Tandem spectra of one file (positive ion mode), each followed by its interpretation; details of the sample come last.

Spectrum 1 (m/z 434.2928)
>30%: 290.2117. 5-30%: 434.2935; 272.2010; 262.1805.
Ion formula C25H40NO5+; adduct and structure open. Estimated probability 0.92. Observed at 6.9 min.
Peak formulas, by exact mass: 262.1805: C16H24NO2+ | 272.2010: C18H26NO+ | 290.2117: C18H28NO2+ | 434.2935: precursor

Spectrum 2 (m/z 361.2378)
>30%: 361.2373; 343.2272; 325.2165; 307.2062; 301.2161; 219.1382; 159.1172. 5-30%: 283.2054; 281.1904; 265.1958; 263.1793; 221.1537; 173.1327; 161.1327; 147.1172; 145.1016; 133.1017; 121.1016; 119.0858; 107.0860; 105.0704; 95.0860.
Ion formula C22H33O4+; adduct and structure open. Estimated probability 0.99. Observed at 7.0 min.
Peak formulas, by exact mass: 95.0860: C7H11+ | 105.0704: C8H9+ | 107.0860: C8H11+ | 119.0858: C9H11+ | 121.1016: C9H13+ | 133.1017: C10H13+ | 145.1016: C11H13+ | 147.1172: C11H15+ | 159.1172: C12H15+ | 161.1327: C12H17+ | 173.1327: C13H17+ | 219.1382: C14H19O2+ | 221.1537: C14H21O2+ | 263.1793: C20H23+ (C2H10O4 lost) | 265.1958: C20H25+ (C2H8O4 lost) | 281.1904: C20H25O+ (C2H8O3 lost) | 283.2054: C20H27O+ (C2H6O3 lost) | 301.2161: C20H29O2+ (C2H4O2 lost) | 307.2062: C22H27O+ (3 H2O lost) | 325.2165: C22H29O2+ (2 H2O lost) | 343.2272: C22H31O3+ (H2O lost) | 361.2373: precursor

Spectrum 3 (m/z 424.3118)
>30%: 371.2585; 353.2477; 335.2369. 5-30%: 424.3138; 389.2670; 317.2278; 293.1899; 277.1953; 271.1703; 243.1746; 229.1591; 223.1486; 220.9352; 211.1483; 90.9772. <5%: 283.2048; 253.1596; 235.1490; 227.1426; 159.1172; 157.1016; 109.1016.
Unknown. Observed at 7.0 min.

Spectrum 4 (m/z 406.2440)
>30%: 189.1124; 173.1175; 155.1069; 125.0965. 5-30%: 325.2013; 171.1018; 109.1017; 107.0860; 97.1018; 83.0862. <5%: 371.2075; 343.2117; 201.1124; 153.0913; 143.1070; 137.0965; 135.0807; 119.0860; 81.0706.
Likely formula C19H32O8 ([M+NH4]+, ion C19H36NO8+). Likely class: Fatty Acyls. Estimated probability 0.97. Observed at 7.1 min.
Structure candidates for C19H32O8 [M+NH4]+, most likely first: 9-(8-carboxyoctanoyloxymethoxy)-9-oxononanoic acid, O=C(O)CCCCCCCC(=O)OCOC(=O)CCCCCCCC(=O)O (0.20) | O=C(O)CCCCCCCC(=O)OC(CCCCCCCC(=O)O)C(=O)O (in silico) (0.03) | something else (0.77)
Peak formulas, by exact mass: 83.0862: C6H11+ | 97.1018: C7H13+ | 107.0860: C8H11+ | 109.1017: C8H13+ | 125.0965: C8H13O+ | 155.1069: C9H15O2+ | 171.1018: C9H15O3+ | 173.1175: C9H17O3+ | 189.1124: C9H17O4+ | 325.2013: C18H29O5+ (CH7NO3 lost)

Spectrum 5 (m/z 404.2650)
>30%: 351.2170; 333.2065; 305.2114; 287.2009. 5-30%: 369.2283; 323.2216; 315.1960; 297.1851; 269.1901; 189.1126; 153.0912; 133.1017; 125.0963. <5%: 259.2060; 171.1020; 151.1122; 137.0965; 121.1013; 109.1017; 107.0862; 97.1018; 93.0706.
Likely formula C20H34O7 ([M+NH4]+, ion C20H38NO7+). Estimated probability 0.98. Observed at 7.2 min.
Peak formulas, by exact mass: 121.1013: C9H13+ | 125.0963: C8H13O+ | 133.1017: C10H13+ | 137.0965: C9H13O+ | 151.1122: C10H15O+ | 153.0912: C9H13O2+ | 189.1126: C9H17O4+ | 259.2060: C18H27O+ | 269.1901: C19H25O+ | 287.2009: C19H27O2+ | 305.2114: C19H29O3+ (CH9NO4 lost) | 315.1960: C20H27O3+ (H11NO4 lost) | 323.2216: C19H31O4+ (CH7NO3 lost) | 333.2065: C20H29O4+ (H9NO3 lost) | 351.2170: C20H31O5+ (2 H2O + NH3 lost) | 369.2283: C20H33O6+ (H2O + NH3 lost)

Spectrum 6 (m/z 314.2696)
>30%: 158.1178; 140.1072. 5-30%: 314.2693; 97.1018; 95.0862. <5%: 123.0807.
Ion formula C18H36NO3+; adduct and structure open. Estimated probability 1.00. Observed at 7.2 min.
Peak formulas, by exact mass: 95.0862: C7H11+ | 97.1018: C7H13+ | 140.1072: C8H14NO+ | 158.1178: C8H16NO2+ | 314.2693: precursor

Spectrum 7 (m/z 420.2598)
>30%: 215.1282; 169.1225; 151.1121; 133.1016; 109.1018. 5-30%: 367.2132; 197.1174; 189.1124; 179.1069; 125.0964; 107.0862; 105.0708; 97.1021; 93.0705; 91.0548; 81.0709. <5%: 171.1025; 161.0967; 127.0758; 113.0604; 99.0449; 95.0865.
Likely formula C20H34O8 ([M+NH4]+, ion C20H38NO8+). Estimated probability 0.92. Observed at 7.2 min.
Peak formulas, by exact mass: 81.0709: C6H9+ | 91.0548: C7H7+ | 93.0705: C7H9+ | 95.0865: C7H11+ | 97.1021: C7H13+ | 99.0449: C5H7O2+ | 105.0708: C8H9+ | 107.0862: C8H11+ | 109.1018: C8H13+ | 113.0604: C6H9O2+ | 125.0964: C8H13O+ | 127.0758: C7H11O2+ | 133.1016: C10H13+ | 151.1121: C10H15O+ | 161.0967: C11H13O+ | 169.1225: C10H17O2+ | 171.1025: C9H15O3+ | 179.1069: C11H15O2+ | 189.1124: C9H17O4+ | 197.1174: C11H17O3+ | 215.1282: C11H19O4+ | 367.2132: C20H31O6+ (2 H2O + NH3 lost)

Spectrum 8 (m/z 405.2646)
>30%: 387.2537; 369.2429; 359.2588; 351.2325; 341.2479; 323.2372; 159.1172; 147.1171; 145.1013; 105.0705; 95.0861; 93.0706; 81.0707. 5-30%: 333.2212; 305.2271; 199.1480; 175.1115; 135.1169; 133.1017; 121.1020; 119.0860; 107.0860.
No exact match. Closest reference: a known compound, CC(CCC(=O)O)C1CCC2C3C(=O)C(O)C4CC(O)CCC4(C)C3CCC12C ([M+H]+ 407.2792), shifted by -2.0157 (-H2). Likely C24H36O5, observed as [M+H]+. The formula is firmer than the structure. Observed at 7.3 min.
Peak formulas, by exact mass: 81.0707: C6H9+ | 93.0706: C7H9+ | 95.0861: C7H11+ | 105.0705: C8H9+ | 107.0860: C8H11+ | 119.0860: C9H11+ | 121.1020: C9H13+ | 133.1017: C10H13+ | 135.1169: C10H15+ | 145.1013: C11H13+ | 147.1171: C11H15+ | 159.1172: C12H15+ | 175.1115: C12H15O+ | 199.1480: C15H19+ | 305.2271: C23H29+ | 333.2212: C24H29O+ (H8O4 lost) | 341.2479: C23H33O2+ (CH2O2 + H2O lost) | 351.2325: C24H31O2+ (3 H2O lost) | 369.2429: C24H33O3+ (2 H2O lost) | 387.2537: C24H35O4+ (H2O lost)

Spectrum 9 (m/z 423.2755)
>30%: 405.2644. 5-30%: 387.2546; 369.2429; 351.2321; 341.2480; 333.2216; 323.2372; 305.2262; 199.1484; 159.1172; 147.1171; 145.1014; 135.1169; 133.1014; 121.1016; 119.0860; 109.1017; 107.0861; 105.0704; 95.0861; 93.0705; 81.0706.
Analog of 12-Ketolithocholic acid (CC(CCC(=O)O)C1CCC2C3CCC4CC(O)CCC4(C)C3CC(=O)C12C); mass difference +31.9898, +O2. So [M+H]+ of C24H38O6. The formula is firmer than the structure. Observed at 7.4 min.
Peak formulas, by exact mass: 81.0706: C6H9+ | 93.0705: C7H9+ | 95.0861: C7H11+ | 105.0704: C8H9+ | 107.0861: C8H11+ | 109.1017: C8H13+ | 119.0860: C9H11+ | 121.1016: C9H13+ | 133.1014: C10H13+ | 135.1169: C10H15+ | 145.1014: C11H13+ | 147.1171: C11H15+ | 159.1172: C12H15+ | 199.1484: C15H19+ | 341.2480: C23H33O2+ (CH6O4 lost) | 351.2321: C24H31O2+ (H8O4 lost) | 369.2429: C24H33O3+ (3 H2O lost) | 387.2546: C24H35O4+ (2 H2O lost) | 405.2644: C24H37O5+ (H2O lost)

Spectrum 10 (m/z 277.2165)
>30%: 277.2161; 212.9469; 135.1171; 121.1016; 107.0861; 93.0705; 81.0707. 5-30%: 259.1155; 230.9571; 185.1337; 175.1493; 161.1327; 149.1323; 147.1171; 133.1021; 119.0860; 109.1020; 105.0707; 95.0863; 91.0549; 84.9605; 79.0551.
Ion formula C18H29O2+; adduct and structure open. Estimated probability 1.00. Observed at 7.6 min.
Peak formulas, by exact mass: 79.0551: C6H7+ | 81.0707: C6H9+ | 91.0549: C7H7+ | 93.0705: C7H9+ | 95.0863: C7H11+ | 105.0707: C8H9+ | 107.0861: C8H11+ | 109.1020: C8H13+ | 119.0860: C9H11+ | 121.1016: C9H13+ | 133.1021: C10H13+ | 135.1171: C10H15+ | 147.1171: C11H15+ | 149.1323: C11H17+ | 161.1327: C12H17+ | 175.1493: C13H19+ | 277.2161: precursor

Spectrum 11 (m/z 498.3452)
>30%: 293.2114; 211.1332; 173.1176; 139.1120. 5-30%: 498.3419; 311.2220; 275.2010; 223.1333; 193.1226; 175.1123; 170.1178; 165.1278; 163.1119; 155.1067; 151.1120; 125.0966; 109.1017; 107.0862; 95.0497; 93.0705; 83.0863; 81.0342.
Ion formula C27H48NO7+; adduct and structure open. Estimated probability 0.91. Observed at 7.6 min.
Peak formulas, by exact mass: 81.0342: C5H5O+ | 83.0863: C6H11+ | 93.0705: C7H9+ | 95.0497: C6H7O+ | 107.0862: C8H11+ | 109.1017: C8H13+ | 125.0966: C8H13O+ | 139.1120: C9H15O+ | 151.1120: C10H15O+ | 155.1067: C9H15O2+ | 163.1119: C11H15O+ | 165.1278: C11H17O+ | 170.1178: C9H16NO2+ | 173.1176: C9H17O3+ | 175.1123: C12H15O+ | 193.1226: C12H17O2+ | 211.1332: C12H19O3+ | 223.1333: C13H19O3+ | 275.2010: C18H27O2+ | 293.2114: C18H29O3+ | 311.2220: C18H31O4+ | 498.3419: precursor

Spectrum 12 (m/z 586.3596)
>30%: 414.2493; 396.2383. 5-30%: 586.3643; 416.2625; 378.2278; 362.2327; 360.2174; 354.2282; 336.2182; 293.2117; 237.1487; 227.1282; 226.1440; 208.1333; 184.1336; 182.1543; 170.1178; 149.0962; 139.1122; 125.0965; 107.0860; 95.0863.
Level 4: C30H52NO10+. Observed at 7.7 min.
Peak formulas, by exact mass: 95.0863: C7H11+ | 107.0860: C8H11+ | 125.0965: C8H13O+ | 139.1122: C9H15O+ | 149.0962: C10H13O+ | 170.1178: C9H16NO2+ | 182.1543: C11H20NO+ | 184.1336: C10H18NO2+ | 208.1333: C12H18NO2+ | 226.1440: C12H20NO3+ | 227.1282: C12H19O4+ | 237.1487: C14H21O3+ | 293.2117: C18H29O3+ | 336.2182: C19H30NO4+ | 354.2282: C19H32NO5+ | 362.2327: C21H32NO4+ | 378.2278: C21H32NO5+ | 396.2383: C21H34NO6+ | 414.2493: C21H36NO7+ | 586.3643: precursor

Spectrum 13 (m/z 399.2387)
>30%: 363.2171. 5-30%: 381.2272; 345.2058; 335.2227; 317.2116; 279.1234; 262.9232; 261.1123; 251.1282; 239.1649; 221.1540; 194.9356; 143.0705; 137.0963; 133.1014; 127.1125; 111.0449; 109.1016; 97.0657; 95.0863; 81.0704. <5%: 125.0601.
Ion formula C21H35O7+; adduct and structure open. Estimated probability 0.99. Observed at 7.7 min.
Peak formulas, by exact mass: 81.0704: C6H9+ | 95.0863: C7H11+ | 97.0657: C6H9O+ | 109.1016: C8H13+ | 111.0449: C6H7O2+ | 125.0601: C7H9O2+ | 127.1125: C8H15O+ | 133.1014: C10H13+ | 137.0963: C9H13O+ | 143.0705: C7H11O3+ | 221.1540: C14H21O2+ | 239.1649: C14H23O3+ | 251.1282: C14H19O4+ | 317.2116: C20H29O3+ (CH6O4 lost) | 335.2227: C20H31O4+ (CH2O2 + H2O lost) | 345.2058: C21H29O4+ (3 H2O lost) | 363.2171: C21H31O5+ (2 H2O lost) | 381.2272: C21H33O6+ (H2O lost)

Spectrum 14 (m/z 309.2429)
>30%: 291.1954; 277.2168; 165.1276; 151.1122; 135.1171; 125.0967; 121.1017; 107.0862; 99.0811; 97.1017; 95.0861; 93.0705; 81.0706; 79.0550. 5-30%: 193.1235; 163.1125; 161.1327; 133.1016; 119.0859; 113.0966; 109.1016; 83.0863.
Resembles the [M+H]+ spectrum of FA 18:3;O (m/z 295.2268); the precursor differs by +CH2. Ion C19H33O3+, neutral C19H32O3. The formula is firmer than the structure. Observed at 7.8 min.
Peak formulas, by exact mass: 79.0550: C6H7+ | 81.0706: C6H9+ | 83.0863: C6H11+ | 93.0705: C7H9+ | 95.0861: C7H11+ | 97.1017: C7H13+ | 99.0811: C6H11O+ | 107.0862: C8H11+ | 109.1016: C8H13+ | 113.0966: C7H13O+ | 119.0859: C9H11+ | 121.1017: C9H13+ | 125.0967: C8H13O+ | 133.1016: C10H13+ | 135.1171: C10H15+ | 151.1122: C10H15O+ | 161.1327: C12H17+ | 163.1125: C11H15O+ | 165.1276: C11H17O+ | 277.2168: C18H29O2+ (CH4O lost)

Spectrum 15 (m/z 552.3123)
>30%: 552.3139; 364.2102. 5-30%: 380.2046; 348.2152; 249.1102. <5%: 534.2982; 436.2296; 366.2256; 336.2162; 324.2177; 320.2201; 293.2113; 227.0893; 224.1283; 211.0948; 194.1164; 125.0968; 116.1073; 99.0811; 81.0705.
Formula C29H38FN7O3 ([M+H]+), rings plus double bonds: 14. No structure assigned. Observed at 7.9 min.
Peak formulas, by exact mass: 227.0893: C7H11N6O3+ | 249.1102: C10H13N6O2+ | 380.2046: C24H27FNO2+ | 534.2982: C29H37FN7O2+ (H2O lost) | 552.3139: precursor

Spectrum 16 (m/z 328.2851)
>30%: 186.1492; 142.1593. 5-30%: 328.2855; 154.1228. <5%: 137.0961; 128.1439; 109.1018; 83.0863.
Best ion formula, uncertain: C19H38NO3+. Estimated probability 0.88. Observed at 7.9 min.
Peak formulas, by exact mass: 109.1018: C8H13+ | 142.1593: C9H20N+ | 154.1228: C9H16NO+ | 186.1492: C10H20NO2+ | 328.2855: precursor

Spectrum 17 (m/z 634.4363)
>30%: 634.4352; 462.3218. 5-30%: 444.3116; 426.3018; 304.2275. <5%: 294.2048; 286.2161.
No annotation. Observed at 7.9 min.

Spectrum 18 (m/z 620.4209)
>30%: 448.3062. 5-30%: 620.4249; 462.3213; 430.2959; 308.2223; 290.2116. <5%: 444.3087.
Unassigned. Observed at 8.0 min.

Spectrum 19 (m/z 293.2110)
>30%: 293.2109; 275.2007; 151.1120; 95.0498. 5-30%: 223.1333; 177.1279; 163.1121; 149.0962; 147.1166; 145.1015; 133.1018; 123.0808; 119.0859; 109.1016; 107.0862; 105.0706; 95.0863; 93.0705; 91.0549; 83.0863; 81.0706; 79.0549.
Ion formula C18H29O3+; adduct and structure open. Likely class: Fatty Acyls. Estimated probability 1.00. Observed at 8.0 min.
Peak formulas, by exact mass: 79.0549: C6H7+ | 81.0706: C6H9+ | 83.0863: C6H11+ | 91.0549: C7H7+ | 93.0705: C7H9+ | 95.0498: C6H7O+ | 95.0863: C7H11+ | 105.0706: C8H9+ | 107.0862: C8H11+ | 109.1016: C8H13+ | 119.0859: C9H11+ | 123.0808: C8H11O+ | 133.1018: C10H13+ | 145.1015: C11H13+ | 147.1166: C11H15+ | 149.0962: C10H13O+ | 151.1120: C10H15O+ | 163.1121: C11H15O+ | 177.1279: C12H17O+ | 223.1333: C13H19O3+ (C5H10 lost) | 275.2007: C18H27O2+ (H2O lost) | 293.2109: precursor

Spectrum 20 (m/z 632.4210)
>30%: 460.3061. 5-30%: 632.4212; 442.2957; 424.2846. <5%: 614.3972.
Not annotated. Observed at 8.4 min.

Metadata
Organism or sample type: Mus musculus
Instrument: Q Exactive
Study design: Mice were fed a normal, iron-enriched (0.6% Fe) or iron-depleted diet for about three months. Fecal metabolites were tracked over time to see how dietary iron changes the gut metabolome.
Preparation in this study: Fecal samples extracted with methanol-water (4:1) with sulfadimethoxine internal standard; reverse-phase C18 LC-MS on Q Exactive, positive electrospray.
Health: healthy
Method: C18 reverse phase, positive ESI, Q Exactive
Material: feces
Extract: methanol-water (4:1)
Study: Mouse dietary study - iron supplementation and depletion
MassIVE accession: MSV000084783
